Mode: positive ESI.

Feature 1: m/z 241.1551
Dominant:
241.155 [precursor]
Minor:
127.051 [C5H7N2O2+]
Trace:
136.073 196.098 [C10H14NO3+]
ID: Likely formula C12H20N2O3 ([M+H]+, ion C12H21N2O3+). (p = 0.90). It comes off at 0.4 min.

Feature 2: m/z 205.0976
Dominant:
118.065 [C8H8N+ (*c1c[nH]c2ccccc12)] 146.060 [C9H8NO+]
Major:
132.081 [C9H10N+ (*Cc1c[nH]c2ccccc12)] 143.073 [C10H9N+•] 144.081 [C10H10N+]
Minor:
115.055 [C9H7+] 117.059 130.065 [C9H8N+ indolylmethyl (quinolinium)] 142.065 [C10H8N+] 159.092 [C10H11N2+ tryptophan immonium] 170.060 [C11H8NO+] 188.072 [C11H10NO2+]
Trace:
91.054 [C7H7+] 147.063
ID: [M+H]+, C11H12N2O2, NC(Cc1c[nH]c2ccccc12)C(=O)O, Tryptophan [level 2]. Belongs to Organoheterocyclic compounds > Indoles and derivatives. It comes off at 0.8 min.

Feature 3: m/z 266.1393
Dominant:
163.039 [C9H7O3+] 207.066 [C11H11O4+]
Minor:
135.044 [C8H7O2+]
Trace:
145.028 164.044 208.069
ID: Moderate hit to Caffeoylcholine, C[N+](C)(C)CCOC(=O)C=Cc1ccc(O)c(O)c1; C14H20NO4 as [M]+. The formula is firmer than the structure. It comes off at 0.8 min.

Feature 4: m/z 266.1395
Dominant:
163.040 [C9H7O3+ caffeoyl acylium] 207.066 [C11H11O4+ (*CCOC(=O)C=Cc1ccc(O)c(O)c1)]
Minor:
135.044 [C8H7O2+ (*C=Cc1ccc(O)c(O)c1)] 145.029 [C9H5O2+]
Trace:
117.033 [C8H5O+] 164.043 208.069
ID: [M]+ of Caffeoylcholine (C14H20NO4); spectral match. C[N+](C)(C)CCOC(=O)C=Cc1ccc(O)c(O)c1. It comes off at 1.1 min.

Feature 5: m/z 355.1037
Dominant:
163.040 [C9H7O3+]
Minor:
135.044 [C8H7O2+] 145.030
Trace:
117.034 [C8H5O+] 164.041
ID: [M+H]+, C16H18O9, O=C(C=Cc1ccc(O)c(O)c1)OC1CC(O)(C(=O)O)CC(O)C1O, Chlorogenic Acid [level 2] The isomer Cryptochlorogenic acid (O=C(C=Cc1ccc(O)c(O)c1)OC1C(O)CC(O)(C(=O)O)CC1O) fits about as well. (Organic oxygen compounds / Organooxygen compounds). It comes off at 2.0 min.

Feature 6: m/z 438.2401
Dominant:
147.045 [C9H7O2+ coumaroyl acylium]
Major:
204.102 [C12H14NO2+ (*CCCNC(=O)C=Cc1ccc(O)cc1)] 292.203 [C16H26N3O2+]
Minor:
275.175 [C16H23N2O2+] 438.239 [precursor]
Trace:
119.049 [C8H7O+ (*C=Cc1ccc(O)cc1)] 148.047 205.106 221.128 [C12H17N2O2+ (*NCCCNC(=O)C=Cc1ccc(O)cc1)] 274.192 [C16H24N3O+] 293.203 [C20H25N2+]
ID: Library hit: Dicoumaroyl Spermidine; C25H31N3O4; [M+H]+; C(=Cc1ccc(O)cc1)C(=O)NCCCCNCCCNC(=O)C=Cc1ccc(O)cc1. No standard was run, so an isomer is possible. (Benzenoids / Benzene and substituted derivatives). It comes off at 3.8 min.

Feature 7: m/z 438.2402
Dominant:
147.045 [C9H7O2+]
Major:
204.103 [C12H14NO2+] 292.203 [C16H26N3O2+]
Minor:
148.051 275.177 [C16H23N2O2+]
Trace:
86.097 110.073 119.050 [C8H7O+] 129.101 177.055 205.107 215.140 218.117 438.242 [precursor]
ID: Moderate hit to Dicoumaroyl Spermidine, O=C(C=Cc1ccc(O)cc1)NCCCCNCCCNC(=O)C=Cc1ccc(O)cc1; C25H31N3O4 as [M+H]+. The formula is firmer than the structure. (Benzenoids > Benzene and substituted derivatives). It comes off at 3.8 min.

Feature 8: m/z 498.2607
Dominant:
177.055 [C10H9O3+]
Major:
234.114 [C13H16NO3+] 322.216 [C19H30O4+•]
Minor:
129.102 [C6H13N2O+] 145.028 [C9H5O2+] 178.057 481.232 482.238 498.262 [precursor]
Trace:
120.078 163.037 245.076 248.129 [C14H18NO3+] 323.217
ID: Di-feruloyl-spermidine, COc1cc(C=CC(=O)NCCCCNCCCNC(=O)C=Cc2ccc(O)c(OC)c2)ccc1O or a close isomer (C27H35N3O6, [M+H]+). Class: Phenols. (p = 0.93). It comes off at 4.0 min.
Chance of each structure for C27H35N3O6 [M+H]+: Di-feruloyl-spermidine, COc1cc(C=CC(=O)NCCCCNCCCNC(=O)C=Cc2ccc(O)c(OC)c2)ccc1O (0.40); COc1cc(C=CC(=O)NCCCN(CCCCN)C(=O)C=Cc2ccc(O)c(OC)c2)ccc1O (0.14); COc1cc(C=CC(=O)NCCCCN(CCCN)C(=O)C=Cc2ccc(O)c(OC)c2)ccc1O (0.10); other (0.36)

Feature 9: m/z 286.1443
Dominant:
201.055 [C12H9O3+ (*C(=O)C=CC=Cc1ccc2c(c1)OCO2)]
Major:
135.044 [C8H7O2+]
Minor:
115.054 [C9H7+] 143.050 [C10H7O+] 171.044 [C11H7O2+] 202.058 286.143 [precursor]
Trace:
159.045 [C10H7O2+] 173.061 [C11H9O2+ (*C=CC=Cc1ccc2c(c1)OCO2)]
ID: Piperine, C17H19NO3, [M+H]+, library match (level 2). SMILES O=C(C=CC=Cc1ccc2c(c1)OCO2)N1CCCCC1. Compound class: Alkaloids and derivatives. It comes off at 6.0 min.

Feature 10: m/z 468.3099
Dominant:
184.074 [C5H15NO4P+]
Minor:
104.107 [C5H14NO+] 468.307 [precursor]
Trace:
86.097 [C5H12N+] 125.000 [C2H6O4P+] 185.078 285.241 450.303
ID: Fragments are those of a lysophosphatidylcholine. Mass fits LPC 14:0, C22H46NO7P, as [M+H]+. Branching and the place of the chain on the backbone are not determined. It comes off at 6.4 min.

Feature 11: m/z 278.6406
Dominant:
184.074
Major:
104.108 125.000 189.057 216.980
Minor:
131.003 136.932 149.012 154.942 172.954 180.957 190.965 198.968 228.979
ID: Unassigned. It comes off at 6.5 min.

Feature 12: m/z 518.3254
Dominant:
184.074 [C5H15NO4P+]
Minor:
104.107 [C5H14NO+] 518.326 [precursor]
Trace:
86.097 [C5H12N+] 125.000 [C2H6O4P+] 185.077
ID: [M+H]+ of LPC 18:3, C26H48NO7P (rule-based lipid annotation). Double-bond position and branching are not determined. It comes off at 6.5 min.

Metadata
Source given for the study: food metagenome
MS platform: maXis
Preparation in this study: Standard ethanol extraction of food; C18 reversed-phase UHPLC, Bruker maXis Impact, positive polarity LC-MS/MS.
Study design: Untargeted LC-MS/MS metabolomics of a plate of diverse complex food samples from the Global FoodOmics project. Each run is a different food item extracted with ethanol; no treatment comparison is designed.
Food item: Wheat bread
Material: food
Method: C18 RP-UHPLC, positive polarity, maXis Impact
Extract: ethanol
Data set: GFOP - Food - Plate9 complex
Tags: Global FoodOmics, GFOP, food, complex, metabolome, microbiome
Accession: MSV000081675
